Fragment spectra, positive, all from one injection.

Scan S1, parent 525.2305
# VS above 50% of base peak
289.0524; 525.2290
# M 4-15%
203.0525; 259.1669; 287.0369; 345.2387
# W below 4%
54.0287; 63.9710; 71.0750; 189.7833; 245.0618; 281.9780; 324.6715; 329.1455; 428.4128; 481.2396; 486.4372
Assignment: Ion C24H38NaO11+, likely [M+Na]+ of C24H38O11; structure open. Estimated probability 0.92. Eluted at 317 s.
Fragment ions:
- 525.2290: C24H38NaO11+ (precursor)
- 345.2387: C20H34NaO3+
- 289.0524: C9H14NaO9+
- 287.0369: C9H12NaO9+
- 259.1669: C15H24NaO2+
- 203.0525: C6H12NaO6+

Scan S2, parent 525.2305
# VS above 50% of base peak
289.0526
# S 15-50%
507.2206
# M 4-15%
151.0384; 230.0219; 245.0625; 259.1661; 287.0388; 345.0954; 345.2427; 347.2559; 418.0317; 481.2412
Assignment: Ion C24H38NaO11+, likely [M+Na]+ of C24H38O11; structure open. Estimated probability 0.91. Eluted at 313 s.
Fragment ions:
- 507.2206: C24H36NaO10+ loss of H2O
- 481.2412: C23H38NaO9+ loss of CO2
- 347.2559: C20H36NaO3+
- 345.2427: C22H33O3+
- 289.0526: C9H14NaO9+
- 259.1661: C15H24NaO2+
- 245.0625: C8H14NaO7+
- 151.0384: C8H7O3+

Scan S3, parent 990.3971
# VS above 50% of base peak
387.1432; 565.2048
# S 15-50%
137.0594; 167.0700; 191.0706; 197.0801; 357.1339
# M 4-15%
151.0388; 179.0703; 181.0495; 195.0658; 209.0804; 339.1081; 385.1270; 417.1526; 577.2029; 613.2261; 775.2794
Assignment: Ion C48H64NO21+, likely [M+NH4]+ of C48H60O21; structure open. Likely class: Lignan glycosides. Estimated probability 0.98. Eluted at 313 s.
Fragment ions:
- 775.2794: C38H47O17+
- 613.2261: C32H37O12+
- 577.2029: C24H35NO15+•
- 565.2048: C31H33O10+
- 417.1526: C32H19N+•
- 387.1432: C21H23O7+
- 385.1270: C21H21O7+
- 357.1339: C20H21O6+
- 339.1081: C16H19O8+
- 209.0804: C11H13O4+
- 197.0801: C10H13O4+
- 195.0658: C10H11O4+
- 191.0706: C11H11O3+
- 181.0495: C9H9O4+
- 179.0703: C10H11O3+
- 167.0700: C9H11O3+
- 151.0388: C8H7O3+
- 137.0594: C8H9O2+

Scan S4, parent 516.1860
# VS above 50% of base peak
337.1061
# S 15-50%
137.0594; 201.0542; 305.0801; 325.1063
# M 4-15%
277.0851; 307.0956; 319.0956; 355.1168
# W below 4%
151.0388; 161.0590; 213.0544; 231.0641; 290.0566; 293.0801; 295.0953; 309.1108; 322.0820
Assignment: Ion C26H30NO10+, likely [M+NH4]+ of C26H26O10; structure open. Estimated probability 0.93. Eluted at 316 s.
Fragment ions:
- 355.1168: C20H19O6+
- 337.1061: C20H17O5+
- 325.1063: C19H17O5+
- 319.0956: C20H15O4+
- 307.0956: C19H15O4+
- 305.0801: C19H13O4+
- 277.0851: C18H13O3+
- 201.0542: C12H9O3+
- 137.0594: C8H9O2+

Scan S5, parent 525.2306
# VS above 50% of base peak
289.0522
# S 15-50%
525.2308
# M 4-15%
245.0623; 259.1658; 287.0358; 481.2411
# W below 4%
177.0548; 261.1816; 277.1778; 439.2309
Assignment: Ion C24H38NaO11+, likely [M+Na]+ of C24H38O11; structure open. Estimated probability 0.95. Eluted at 319 s.
Fragment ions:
- 525.2308: C24H38NaO11+ (precursor)
- 481.2411: C23H38NaO9+ loss of CO2
- 289.0522: C9H14NaO9+
- 259.1658: C15H24NaO2+
- 245.0623: C8H14NaO7+

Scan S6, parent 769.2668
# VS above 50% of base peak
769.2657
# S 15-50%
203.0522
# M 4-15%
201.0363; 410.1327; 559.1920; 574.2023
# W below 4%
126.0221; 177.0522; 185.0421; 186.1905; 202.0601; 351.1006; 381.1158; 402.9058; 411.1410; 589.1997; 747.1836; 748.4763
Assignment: Ion C37H46NaO16+, likely [M+Na]+ of C37H46O16; structure open. Estimated probability 0.92. Eluted at 305 s.
Fragment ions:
- 769.2657: C37H46NaO16+ (precursor)
- 559.1920: C30H32NaO9+
- 411.1410: C21H24NaO7+
- 381.1158: C16H22NaO9+
- 203.0522: C6H12NaO6+
- 201.0363: C6H10NaO6+
- 185.0421: C6H10NaO5+
- 177.0522: C8H10NaO3+

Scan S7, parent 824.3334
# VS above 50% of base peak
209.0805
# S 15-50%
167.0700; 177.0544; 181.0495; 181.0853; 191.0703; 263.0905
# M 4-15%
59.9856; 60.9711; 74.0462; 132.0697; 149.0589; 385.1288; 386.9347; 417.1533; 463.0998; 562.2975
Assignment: Ion C39H54NO18+, likely [M+NH4]+ of C39H50O18; structure open. Likely class: Lignan glycosides. Estimated probability 0.96. Eluted at 304 s.
Fragment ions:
- 562.2975: C37H40NO4+
- 417.1533: C22H25O8+
- 385.1288: C21H21O7+
- 263.0905: C14H15O5+
- 209.0805: C11H13O4+
- 191.0703: C11H11O3+
- 181.0853: C10H13O3+
- 181.0495: C9H9O4+
- 177.0544: C10H9O3+
- 167.0700: C9H11O3+
- 149.0589: C9H9O2+
Candidates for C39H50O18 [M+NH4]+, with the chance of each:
- 9% COc1cc(C2OCC3C(c4cc(OC)c(OC(CO)C(O)c5cc(OC)c(OC6OC(CO)C(O)C(O)C6O)c(OC)c5)c(OC)c4)OCC23)cc(OC)c1O
- 7% COc1cc(C(O)C(CO)Oc2c(OC)cc(C3OCC4C(c5cc(OC)c(OC6OC(CO)C(O)C(O)C6O)c(OC)c5)OCC34)cc2OC)cc(OC)c1O
- 84% other

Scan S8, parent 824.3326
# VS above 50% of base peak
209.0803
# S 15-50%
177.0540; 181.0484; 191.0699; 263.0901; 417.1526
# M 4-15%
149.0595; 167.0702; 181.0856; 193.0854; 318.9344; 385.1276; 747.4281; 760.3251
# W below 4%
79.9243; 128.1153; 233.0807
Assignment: Ion C39H54NO18+, likely [M+NH4]+ of C39H50O18; structure open. Likely class: Lignan glycosides. Estimated probability 0.97. Eluted at 300 s.
Fragment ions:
- 417.1526: C32H19N+•
- 385.1276: C21H21O7+
- 209.0803: C11H13O4+
- 193.0854: C11H13O3+
- 191.0699: C11H11O3+
- 181.0856: C10H13O3+
- 177.0540: C10H9O3+
- 167.0702: C9H11O3+
- 149.0595: C9H9O2+
Candidates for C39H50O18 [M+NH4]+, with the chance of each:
- 9% COc1cc(C2OCC3C(c4cc(OC)c(OC(CO)C(O)c5cc(OC)c(OC6OC(CO)C(O)C(O)C6O)c(OC)c5)c(OC)c4)OCC23)cc(OC)c1O
- 7% COc1cc(C(O)C(CO)Oc2c(OC)cc(C3OCC4C(c5cc(OC)c(OC6OC(CO)C(O)C(O)C6O)c(OC)c5)OCC34)cc2OC)cc(OC)c1O
- 84% other

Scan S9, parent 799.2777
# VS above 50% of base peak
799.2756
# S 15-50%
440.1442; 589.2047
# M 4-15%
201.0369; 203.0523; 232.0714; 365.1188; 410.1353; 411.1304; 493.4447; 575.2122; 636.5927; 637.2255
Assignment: Ion C38H48NaO17+, likely [M+Na]+ of C38H48O17; structure open. Likely class: Lignan glycosides. Estimated probability 0.91. Eluted at 312 s.
Fragment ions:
- 799.2756: C38H48NaO17+ (precursor)
- 637.2255: C32H38NaO12+
- 589.2047: C31H34NaO10+
- 440.1442: C22H25NaO8+•
- 411.1304: C19H23O10+
- 365.1188: C25H17O3+
- 232.0714: C11H13NaO4+•
- 203.0523: C6H12NaO6+
- 201.0369: C6H10NaO6+

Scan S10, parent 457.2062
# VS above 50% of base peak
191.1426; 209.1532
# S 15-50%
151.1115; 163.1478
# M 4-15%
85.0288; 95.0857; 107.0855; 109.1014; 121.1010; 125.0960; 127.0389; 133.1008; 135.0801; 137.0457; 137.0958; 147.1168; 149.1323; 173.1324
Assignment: Ion formula C22H33O10+; adduct and structure open. Estimated probability 0.99. Eluted at 303 s.
Fragment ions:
- 209.1532: C13H21O2+
- 191.1426: C13H19O+
- 173.1324: C13H17+
- 163.1478: C12H19+
- 151.1115: C10H15O+
- 149.1323: C11H17+
- 147.1168: C11H15+
- 137.0958: C9H13O+
- 135.0801: C9H11O+
- 133.1008: C10H13+
- 127.0389: C6H7O3+
- 125.0960: C8H13O+
- 121.1010: C9H13+
- 109.1014: C8H13+
- 107.0855: C8H11+
- 95.0857: C7H11+
- 85.0288: C4H5O2+

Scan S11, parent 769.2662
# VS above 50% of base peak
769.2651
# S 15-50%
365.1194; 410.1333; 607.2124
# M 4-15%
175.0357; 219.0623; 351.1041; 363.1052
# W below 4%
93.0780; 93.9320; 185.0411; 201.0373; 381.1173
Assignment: Ion C37H46NaO16+, likely [M+Na]+ of C37H46O16; structure open. Estimated probability 0.98. Eluted at 301 s.
Fragment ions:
- 769.2651: C37H46NaO16+ (precursor)
- 607.2124: C31H36NaO11+
- 410.1333: C21H23NaO7+•
- 363.1052: C16H20NaO8+
- 351.1041: C15H20NaO8+
- 219.0623: C10H12NaO4+
- 201.0373: C6H10NaO6+
Candidates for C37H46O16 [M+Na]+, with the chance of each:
- 14% COc1cc(C2OCC3C(c4cc(OC)c(OC(CO)C(O)c5ccc(OC6OC(CO)C(O)C(O)C6O)c(OC)c5)c(OC)c4)OCC23)ccc1O (in silico)
- 4% COc1cc(C2OC(c3cc(OC)c(OC(CO)C(O)c4ccc(OC5OC(CO)C(O)C(O)C5O)c(OC)c4)c(OC)c3)C3COCC23)ccc1O
- 82% other

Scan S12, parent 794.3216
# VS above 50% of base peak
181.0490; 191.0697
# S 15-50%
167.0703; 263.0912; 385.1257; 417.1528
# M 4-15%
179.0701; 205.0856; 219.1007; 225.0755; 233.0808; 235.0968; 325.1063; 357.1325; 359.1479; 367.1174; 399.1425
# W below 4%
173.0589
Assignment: Ion C38H52NO17+, likely [M+NH4]+ of C38H48O17; structure open. Likely class: Lignan glycosides. Estimated probability 0.93. Eluted at 296 s.
Fragment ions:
- 417.1528: C22H25O8+
- 399.1425: C22H23O7+
- 367.1174: C21H19O6+
- 359.1479: C20H23O6+
- 357.1325: C20H21O6+
- 325.1063: C19H17O5+
- 263.0912: C14H15O5+
- 235.0968: C13H15O4+
- 233.0808: C13H13O4+
- 225.0755: C11H13O5+
- 219.1007: C13H15O3+
- 205.0856: C12H13O3+
- 191.0697: C11H11O3+
- 181.0490: C9H9O4+
- 179.0701: C10H11O3+
- 167.0703: C9H11O3+

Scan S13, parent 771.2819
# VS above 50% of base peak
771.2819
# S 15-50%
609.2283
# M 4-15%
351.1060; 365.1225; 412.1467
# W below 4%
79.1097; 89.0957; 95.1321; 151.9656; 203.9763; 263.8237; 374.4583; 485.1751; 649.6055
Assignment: Ion C37H48NaO16+, likely [M+Na]+ of C37H48O16; structure open. Estimated probability 0.94. Eluted at 288 s.
Fragment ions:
- 771.2819: C37H48NaO16+ (precursor)
- 609.2283: C31H38NaO11+
- 412.1467: C30H20O2+•
- 89.0957: C5H13O+
Candidates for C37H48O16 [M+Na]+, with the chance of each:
- 13% COc1cc(C(O)C(CO)Oc2c(OC)cc(C3Oc4c(OC)cc(CCCO)cc4C3CO)cc2OC)ccc1OC1OC(CO)C(O)C(O)C1O (in silico)
- 7% COc1cc(CC2COC(c3cc(OC)c(OC(CO)C(O)c4ccc(OC5OC(CO)C(O)C(O)C5O)c(OC)c4)c(OC)c3)C2CO)ccc1O (in silico)
- 80% other

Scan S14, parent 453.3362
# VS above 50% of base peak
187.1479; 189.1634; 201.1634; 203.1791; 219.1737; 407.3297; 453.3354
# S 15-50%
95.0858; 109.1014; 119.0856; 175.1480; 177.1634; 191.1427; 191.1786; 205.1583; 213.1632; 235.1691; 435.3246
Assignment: Ion formula C30H45O3+; adduct and structure open. Likely class: Prenol lipids. Estimated probability 1.00. Eluted at 314 s.
Fragment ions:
- 453.3354: C30H45O3+ (precursor)
- 435.3246: C30H43O2+ loss of H2O
- 407.3297: C29H43O+ loss of CH2O2
- 235.1691: C15H23O2+
- 219.1737: C15H23O+
- 213.1632: C16H21+
- 205.1583: C14H21O+
- 203.1791: C15H23+
- 201.1634: C15H21+
- 191.1427: C13H19O+
- 189.1634: C14H21+
- 187.1479: C14H19+
- 177.1634: C13H21+
- 175.1480: C13H19+
- 119.0856: C9H11+
- 109.1014: C8H13+
- 95.0858: C7H11+

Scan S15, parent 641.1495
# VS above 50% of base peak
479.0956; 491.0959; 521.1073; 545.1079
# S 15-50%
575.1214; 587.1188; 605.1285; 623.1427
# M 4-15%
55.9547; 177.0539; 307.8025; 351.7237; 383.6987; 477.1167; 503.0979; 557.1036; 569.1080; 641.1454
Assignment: Ion C31H29O15+, likely [M+H]+ of C31H28O15; structure open. Estimated probability 0.86. Eluted at 307 s.
Fragment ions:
- 641.1454: C31H29O15+ (precursor)
- 623.1427: C31H27O14+ loss of H2O
- 605.1285: C31H25O13+ loss of 2 H2O
- 587.1188: C31H23O12+ loss of 3 H2O
- 575.1214: C30H23O12+ loss of CH6O3
- 569.1080: C31H21O11+ loss of H8O4
- 545.1079: C29H21O11+ loss of C2H8O4
- 521.1073: C27H21O11+
- 503.0979: C27H19O10+
- 491.0959: C26H19O10+
- 479.0956: C25H19O10+
- 477.1167: C26H21O9+
- 177.0539: C10H9O3+

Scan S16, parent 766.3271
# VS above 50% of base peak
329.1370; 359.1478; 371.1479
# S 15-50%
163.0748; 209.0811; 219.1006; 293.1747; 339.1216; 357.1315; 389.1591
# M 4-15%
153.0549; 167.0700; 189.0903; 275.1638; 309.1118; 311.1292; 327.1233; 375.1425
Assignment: Ion C37H52NO16+, likely [M+NH4]+ of C37H48O16; structure open. Estimated probability 0.95. Eluted at 291 s.
Fragment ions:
- 389.1591: C21H25O7+
- 375.1425: C20H23O7+
- 371.1479: C21H23O6+
- 359.1478: C20H23O6+
- 339.1216: C20H19O5+
- 329.1370: C19H21O5+
- 327.1233: C19H19O5+
- 311.1292: C19H19O4+
- 309.1118: C19H17O4+
- 293.1747: C17H25O4+
- 275.1638: C17H23O3+
- 219.1006: C13H15O3+
- 209.0811: C11H13O4+
- 189.0903: C12H13O2+
- 167.0700: C9H11O3+
- 163.0748: C10H11O2+
- 153.0549: C8H9O3+

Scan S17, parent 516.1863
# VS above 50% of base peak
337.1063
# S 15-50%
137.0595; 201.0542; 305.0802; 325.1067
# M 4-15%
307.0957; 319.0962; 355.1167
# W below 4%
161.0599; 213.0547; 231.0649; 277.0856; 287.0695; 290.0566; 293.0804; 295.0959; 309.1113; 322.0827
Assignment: Ion C26H30NO10+, likely [M+NH4]+ of C26H26O10; structure open. Likely class: 2-arylbenzofuran flavonoids. Estimated probability 0.93. Eluted at 317 s.
Fragment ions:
- 355.1167: C20H19O6+
- 337.1063: C20H17O5+
- 325.1067: C19H17O5+
- 319.0962: C20H15O4+
- 307.0957: C19H15O4+
- 305.0802: C19H13O4+
- 201.0542: C12H9O3+
- 137.0595: C8H9O2+

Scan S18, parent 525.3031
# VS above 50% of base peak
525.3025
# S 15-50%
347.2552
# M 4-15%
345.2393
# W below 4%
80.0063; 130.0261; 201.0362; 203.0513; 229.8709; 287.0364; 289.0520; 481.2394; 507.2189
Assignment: Ion C26H46NaO9+, likely [M+Na]+ of C26H46O9; structure open. Estimated probability 0.96. Eluted at 307 s.
Fragment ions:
- 525.3025: C26H46NaO9+ (precursor)
- 347.2552: C20H36NaO3+
- 345.2393: C20H34NaO3+
- 289.0520: C9H14NaO9+
- 287.0364: C9H12NaO9+
- 201.0362: C6H10NaO6+

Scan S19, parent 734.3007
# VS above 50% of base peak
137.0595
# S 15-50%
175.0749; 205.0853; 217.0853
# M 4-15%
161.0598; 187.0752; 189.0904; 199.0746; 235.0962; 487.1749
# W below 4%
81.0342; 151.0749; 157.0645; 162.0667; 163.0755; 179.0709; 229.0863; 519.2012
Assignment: Ion C36H48NO15+, likely [M+NH4]+ of C36H44O15; structure open. Estimated probability 0.99. Eluted at 297 s.
Fragment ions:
- 235.0962: C13H15O4+
- 217.0853: C13H13O3+
- 205.0853: C12H13O3+
- 199.0746: C13H11O2+
- 189.0904: C12H13O2+
- 187.0752: C12H11O2+
- 175.0749: C11H11O2+
- 161.0598: C10H9O2+
- 137.0595: C8H9O2+

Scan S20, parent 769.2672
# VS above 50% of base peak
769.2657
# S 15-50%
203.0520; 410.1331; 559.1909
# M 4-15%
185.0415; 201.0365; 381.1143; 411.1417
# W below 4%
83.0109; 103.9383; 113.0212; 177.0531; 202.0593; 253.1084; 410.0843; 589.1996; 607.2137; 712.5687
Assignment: Ion C37H46NaO16+, likely [M+Na]+ of C37H46O16; structure open. Likely class: Lignan glycosides. Estimated probability 0.93. Eluted at 315 s.
Fragment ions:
- 769.2657: C37H46NaO16+ (precursor)
- 607.2137: C31H36NaO11+
- 411.1417: C21H24NaO7+
- 410.1331: C21H23NaO7+•
- 253.1084: C13H17O5+
- 203.0520: C6H12NaO6+
- 202.0593: C10H11NaO3+•
- 201.0365: C6H10NaO6+
- 185.0415: C6H10NaO5+
- 177.0531: C8H10NaO3+
- 113.0212: C3H6NaO3+
- 83.0109: C2H4NaO2+

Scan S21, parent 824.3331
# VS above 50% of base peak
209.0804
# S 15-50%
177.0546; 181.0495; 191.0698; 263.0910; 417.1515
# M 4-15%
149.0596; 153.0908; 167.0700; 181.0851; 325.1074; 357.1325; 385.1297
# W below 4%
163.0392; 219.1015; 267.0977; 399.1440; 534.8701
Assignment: Ion C39H54NO18+, likely [M+NH4]+ of C39H50O18; structure open. Likely class: Lignan glycosides. Estimated probability 0.98. Eluted at 303 s.
Fragment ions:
- 417.1515: C32H19N+•
- 385.1297: C21H21O7+
- 357.1325: C20H21O6+
- 325.1074: C19H17O5+
- 263.0910: C14H15O5+
- 209.0804: C11H13O4+
- 191.0698: C11H11O3+
- 181.0851: C10H13O3+
- 181.0495: C9H9O4+
- 177.0546: C10H9O3+
- 167.0700: C9H11O3+
- 153.0908: C9H13O2+
- 149.0596: C9H9O2+
Candidates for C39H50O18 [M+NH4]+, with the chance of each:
- 9% COc1cc(C2OCC3C(c4cc(OC)c(OC(CO)C(O)c5cc(OC)c(OC6OC(CO)C(O)C(O)C6O)c(OC)c5)c(OC)c4)OCC23)cc(OC)c1O
- 7% COc1cc(C(O)C(CO)Oc2c(OC)cc(C3OCC4C(c5cc(OC)c(OC6OC(CO)C(O)C(O)C6O)c(OC)c5)OCC34)cc2OC)cc(OC)c1O
- 84% other

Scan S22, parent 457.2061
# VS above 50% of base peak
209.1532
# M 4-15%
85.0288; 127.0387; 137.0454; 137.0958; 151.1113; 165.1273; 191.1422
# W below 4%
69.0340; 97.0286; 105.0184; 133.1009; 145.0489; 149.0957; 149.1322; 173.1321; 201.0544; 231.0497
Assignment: Ion formula C22H33O10+; adduct and structure open. Likely class: Fatty Acyls. Estimated probability 0.99. Eluted at 300 s.
Fragment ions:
- 209.1532: C13H21O2+
- 165.1273: C11H17O+
- 151.1113: C10H15O+
- 137.0958: C9H13O+
- 137.0454: C4H9O5+
- 127.0387: C6H7O3+
- 85.0288: C4H5O2+

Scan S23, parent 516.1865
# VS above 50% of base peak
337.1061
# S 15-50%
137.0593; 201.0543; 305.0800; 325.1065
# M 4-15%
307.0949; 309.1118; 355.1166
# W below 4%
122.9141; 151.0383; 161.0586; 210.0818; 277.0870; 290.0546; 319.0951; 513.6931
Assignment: Ion C26H30NO10+, likely [M+NH4]+ of C26H26O10; structure open. Likely class: 2-arylbenzofuran flavonoids. Estimated probability 0.93. Eluted at 317 s.
Fragment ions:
- 355.1166: C20H19O6+
- 337.1061: C20H17O5+
- 325.1065: C19H17O5+
- 309.1118: C19H17O4+
- 305.0800: C19H13O4+
- 201.0543: C12H9O3+
- 137.0593: C8H9O2+

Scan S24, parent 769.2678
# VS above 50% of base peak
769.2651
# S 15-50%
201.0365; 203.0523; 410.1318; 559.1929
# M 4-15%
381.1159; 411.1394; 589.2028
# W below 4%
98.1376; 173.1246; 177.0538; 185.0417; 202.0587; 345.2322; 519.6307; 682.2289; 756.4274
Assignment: Ion C37H46NaO16+, likely [M+Na]+ of C37H46O16; structure open. Likely class: Lignan glycosides. Estimated probability 0.92. Eluted at 314 s.
Fragment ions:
- 769.2651: C37H46NaO16+ (precursor)
- 682.2289: C35H38O14+•
- 589.2028: C31H34NaO10+
- 559.1929: C30H32NaO9+
- 411.1394: C30H19O2+
- 410.1318: C30H18O2+•
- 381.1159: C16H22NaO9+
- 203.0523: C6H12NaO6+
- 201.0365: C6H10NaO6+
- 185.0417: C6H10NaO5+
- 177.0538: C10H9O3+

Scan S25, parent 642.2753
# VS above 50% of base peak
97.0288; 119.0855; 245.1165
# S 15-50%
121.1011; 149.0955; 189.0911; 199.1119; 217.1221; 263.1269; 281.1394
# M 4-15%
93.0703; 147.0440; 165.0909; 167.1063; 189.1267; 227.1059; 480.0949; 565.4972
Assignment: Ion C30H44NO14+, likely [M+NH4]+ of C30H40O14; structure open. Estimated probability 0.96. Eluted at 312 s.
Fragment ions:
- 281.1394: C15H21O5+
- 263.1269: C15H19O4+
- 245.1165: C15H17O3+
- 227.1059: C15H15O2+
- 217.1221: C14H17O2+
- 199.1119: C14H15O+
- 189.1267: C13H17O+
- 189.0911: C12H13O2+
- 167.1063: C10H15O2+
- 165.0909: C10H13O2+
- 149.0955: C10H13O+
- 147.0440: C9H7O2+
- 121.1011: C9H13+
- 119.0855: C9H11+
- 97.0288: C5H5O2+
- 93.0703: C7H9+

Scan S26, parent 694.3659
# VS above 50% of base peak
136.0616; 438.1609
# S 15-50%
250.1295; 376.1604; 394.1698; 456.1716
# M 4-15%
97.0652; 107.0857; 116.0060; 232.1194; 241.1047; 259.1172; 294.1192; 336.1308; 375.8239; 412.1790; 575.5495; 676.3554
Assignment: C40H46F2N7O2+ fits the precursor and fragments; [M+H]+ of C40H45F2N7O2. Structure not assigned. Eluted at 317 s.
Fragment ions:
- 676.3554: C40H44F2N7O+ loss of H2O
- 456.1716: C30H22N3O2+
- 438.1609: C27H21FN3O2+
- 376.1604: C23H20F2N3+
- 336.1308: C20H16F2N3+
- 294.1192: C15H16F2N2O2+•
- 250.1295: C11H16N5O2+
- 241.1047: C13H15F2O2+
- 136.0616: C5H6N5+
- 116.0060: C3F2N3+
- 107.0857: C8H11+
- 97.0652: C6H9O+

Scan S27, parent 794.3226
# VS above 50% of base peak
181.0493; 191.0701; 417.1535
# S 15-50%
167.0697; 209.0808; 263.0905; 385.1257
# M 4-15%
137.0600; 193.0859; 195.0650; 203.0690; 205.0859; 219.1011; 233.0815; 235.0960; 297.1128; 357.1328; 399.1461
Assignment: Ion C38H52NO17+, likely [M+NH4]+ of C38H48O17; structure open. Likely class: Lignan glycosides. Estimated probability 0.93. Eluted at 304 s.
Fragment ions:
- 417.1535: C22H25O8+
- 399.1461: C22H23O7+
- 357.1328: C20H21O6+
- 297.1128: C18H17O4+
- 263.0905: C14H15O5+
- 235.0960: C13H15O4+
- 233.0815: C13H13O4+
- 219.1011: C13H15O3+
- 209.0808: C11H13O4+
- 205.0859: C12H13O3+
- 195.0650: C10H11O4+
- 193.0859: C11H13O3+
- 191.0701: C11H11O3+
- 181.0493: C9H9O4+
- 167.0697: C9H11O3+
- 137.0600: C8H9O2+

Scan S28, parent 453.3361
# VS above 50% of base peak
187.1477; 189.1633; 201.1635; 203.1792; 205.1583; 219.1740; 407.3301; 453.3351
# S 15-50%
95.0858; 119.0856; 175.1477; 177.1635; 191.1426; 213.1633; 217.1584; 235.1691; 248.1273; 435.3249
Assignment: Ion formula C30H45O3+; adduct and structure open. Likely class: Prenol lipids. Estimated probability 1.00. Eluted at 315 s.
Fragment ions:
- 453.3351: C30H45O3+ (precursor)
- 435.3249: C30H43O2+ loss of H2O
- 407.3301: C29H43O+ loss of CH2O2
- 235.1691: C15H23O2+
- 219.1740: C15H23O+
- 217.1584: C15H21O+
- 213.1633: C16H21+
- 205.1583: C14H21O+
- 203.1792: C15H23+
- 201.1635: C15H21+
- 191.1426: C13H19O+
- 189.1633: C14H21+
- 187.1477: C14H19+
- 177.1635: C13H21+
- 175.1477: C13H19+
- 119.0856: C9H11+
- 95.0858: C7H11+

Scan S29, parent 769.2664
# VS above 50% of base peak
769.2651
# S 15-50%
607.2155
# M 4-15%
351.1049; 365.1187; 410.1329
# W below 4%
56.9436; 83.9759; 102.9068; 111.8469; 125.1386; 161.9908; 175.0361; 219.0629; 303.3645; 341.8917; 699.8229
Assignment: Ion C37H46NaO16+, likely [M+Na]+ of C37H46O16; structure open. Estimated probability 0.95. Eluted at 298 s.
Fragment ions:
- 769.2651: C37H46NaO16+ (precursor)
- 607.2155: C31H36NaO11+
- 410.1329: C21H23NaO7+•
- 365.1187: C25H17O3+
- 351.1049: C15H20NaO8+
- 219.0629: C10H12NaO4+
- 175.0361: C8H8NaO3+
Candidates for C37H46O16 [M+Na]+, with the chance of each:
- 14% COc1cc(C2OCC3C(c4cc(OC)c(OC(CO)C(O)c5ccc(OC6OC(CO)C(O)C(O)C6O)c(OC)c5)c(OC)c4)OCC23)ccc1O (in silico)
- 4% COc1cc(C2OC(c3cc(OC)c(OC(CO)C(O)c4ccc(OC5OC(CO)C(O)C(O)C5O)c(OC)c4)c(OC)c3)C3COCC23)ccc1O
- 82% other

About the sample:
Organism: Celtis occidentalis
Acquired on: Orbitrap Fusion
Study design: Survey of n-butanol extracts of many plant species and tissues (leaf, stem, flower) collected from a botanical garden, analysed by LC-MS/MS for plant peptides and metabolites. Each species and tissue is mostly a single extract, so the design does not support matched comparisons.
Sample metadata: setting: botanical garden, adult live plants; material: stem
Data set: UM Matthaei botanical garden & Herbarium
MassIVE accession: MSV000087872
